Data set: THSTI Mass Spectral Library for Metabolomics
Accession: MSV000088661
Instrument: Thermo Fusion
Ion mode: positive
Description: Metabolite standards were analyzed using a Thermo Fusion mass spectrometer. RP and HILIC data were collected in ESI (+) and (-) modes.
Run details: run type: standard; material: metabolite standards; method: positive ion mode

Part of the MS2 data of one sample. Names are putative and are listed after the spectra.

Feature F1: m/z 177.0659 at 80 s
MZ:177.065, y:100, id:precursor; MZ:160.039, y:13, id:C9H6NO2+ (NH3 lost); MZ:154.111, y:3; MZ:136.876, y:3; MZ:136.061, y:14; MZ:134.935, y:3; MZ:132.044, y:15, id:C8H6NO+ (CH3NO lost); MZ:117.078, y:3; MZ:104.049, y:17, id:C7H6N+ (C2H3NO2 lost); MZ:92.999, y:3; MZ:84.004, y:3; MZ:67.101, y:3; MZ:52.910, y:3
Feature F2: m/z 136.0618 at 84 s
MZ:136.061, y:100, id:precursor; MZ:119.035, y:25, id:C5H3N4+ (NH3 lost); MZ:102.960, y:4; MZ:92.114, y:4; MZ:70.071, y:4
Feature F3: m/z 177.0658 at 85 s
MZ:177.065, y:100, id:precursor; MZ:160.039, y:12, id:C9H6NO2+ (NH3 lost); MZ:159.055, y:3, id:C9H7N2O+ (H2O lost); MZ:136.061, y:6; MZ:132.044, y:20, id:C8H6NO+ (CH3NO lost); MZ:119.089, y:2; MZ:104.049, y:15, id:C7H6N+ (C2H3NO2 lost); MZ:80.049, y:2, id:C5H6N+ (C4H3NO2 lost); MZ:72.040, y:1
Feature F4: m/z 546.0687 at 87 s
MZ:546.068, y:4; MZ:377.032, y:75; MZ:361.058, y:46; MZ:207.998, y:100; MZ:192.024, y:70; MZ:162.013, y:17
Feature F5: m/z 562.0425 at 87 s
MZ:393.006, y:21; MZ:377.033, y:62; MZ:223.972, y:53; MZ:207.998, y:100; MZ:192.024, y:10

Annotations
F1 (177.0659): The ion is C9H9N2O2+.
F2 (136.0618): The ion is C5H6N5+.
F3 (177.0658): Likely formula C9H8N2O2 ([M+H]+, ion C9H9N2O2+).
F4 (546.0687): Not annotated.
F5 (562.0425): No annotation.
